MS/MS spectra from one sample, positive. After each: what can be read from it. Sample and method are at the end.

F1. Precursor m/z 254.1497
83.0599 323 C4H7N2+
84.0803 374 C5H10N+
91.1099 142
91.1181 122
110.0960 117 C7H12N+
126.0906 106 C7H12NO+
128.1066 116 C7H14NO+
130.0860 188 C6H12NO2+
143.0264 111
149.1069 139 C9H13N2+
154.0859 139 C8H12NO2+
166.1336 515 C9H16N3+
167.1173 138 C9H15N2O+
172.0966 200 C8H14NO3+
190.2375 172
210.1599 188 C11H20N3O+
212.1389 999 C10H18N3O2+
236.1388 385 C12H18N3O2+
Ion C12H20N3O3+, likely [M+H]+ of C12H19N3O3; structure open. Estimated probability 0.74. Eluted at 1.4 min.

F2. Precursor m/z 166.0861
51.9149 58
56.0121 44 C2H2NO+
66.0843 44
70.9216 63
76.9163 74
91.0530 46 C7H7+
91.0602 49
91.0654 62
91.0693 54
91.0791 63
91.0915 123
91.1071 142
91.1170 101
91.1227 62
120.0803 999 C8H10N+
143.0270 121
148.0372 85
156.9720 78
Ion C9H12NO2+, likely [M+H]+ of C9H11NO2; structure open. Estimated probability 0.99. Eluted at 2.2 min.

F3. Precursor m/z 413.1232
130.0494 62 C5H8NO3+
136.0613 999 C5H6N5+
143.0291 25
158.0263 55 C6H8NO2S+
172.0420 56 C7H10NO2S+
190.0398 35
190.0768 38
190.1546 24
190.1928 30
190.2326 30
200.0370 357 C8H10NO3S+
218.0476 198 C8H12NO4S+
224.0372 687 C10H10NO3S+
242.0475 819 C10H12NO4S+
260.0581 556 C10H14NO5S+
262.7967 33
278.0686 266 C10H16NO6S+
343.2471 35
Ion C15H21N6O6S+, likely [M+H]+ of C15H20N6O6S; structure open. Class: 5'-deoxyribonucleosides. Estimated probability 0.98. Eluted at 1.8 min.
Candidates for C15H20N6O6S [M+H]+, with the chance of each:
  CC(=O)NC(CSCC1OC(n2cnc3c(N)ncnc32)C(O)C1O)C(=O)O (in silico) 0.19
  not listed 0.81

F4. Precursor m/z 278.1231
66.0519 31
91.0895 32
91.1070 57
130.0493 274 C5H8NO3+
148.0599 48 C5H10NO4+
168.1018 57 C9H14NO2+
190.0542 31
190.0779 42
190.1191 56
190.1698 41
190.1970 35
190.2087 30
190.2264 47
199.8553 35
214.1067 847 C10H16NO4+
232.1173 999 C10H18NO5+
236.1707 29
262.8080 52
Ion C11H20NO7+, likely [M+H]+ of C11H19NO7; structure open. Class: Carboxylic acids and derivatives. Estimated probability 0.94. Eluted at 1.3 min.

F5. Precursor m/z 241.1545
84.0804 245 C5H10N+
98.0960 26
100.1116 14
126.0910 16
128.1066 324 C7H14NO+
130.0495 27
144.1015 172 C7H14NO2+
150.0908 12
152.1065 13
158.0802 21
168.1016 67 C9H14NO2+
177.0580 10
196.0964 999 C10H14NO3+
197.0864 20
213.1594 40 C11H21N2O2+
223.1182 22
Composition C12H21N2O3+; not identified further. Estimated probability 0.95. Eluted at 1.3 min.

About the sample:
Source: Homo sapiens
Acquired on: LTQ Orbitrap
Study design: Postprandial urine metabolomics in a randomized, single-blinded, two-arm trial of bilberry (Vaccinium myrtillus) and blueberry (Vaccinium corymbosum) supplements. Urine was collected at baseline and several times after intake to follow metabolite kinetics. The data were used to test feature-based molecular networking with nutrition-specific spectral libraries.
Time: 240 min
Method: positive ionization, DDA, LTQ Orbitrap
Treatment: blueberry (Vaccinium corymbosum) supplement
Material: urine
Data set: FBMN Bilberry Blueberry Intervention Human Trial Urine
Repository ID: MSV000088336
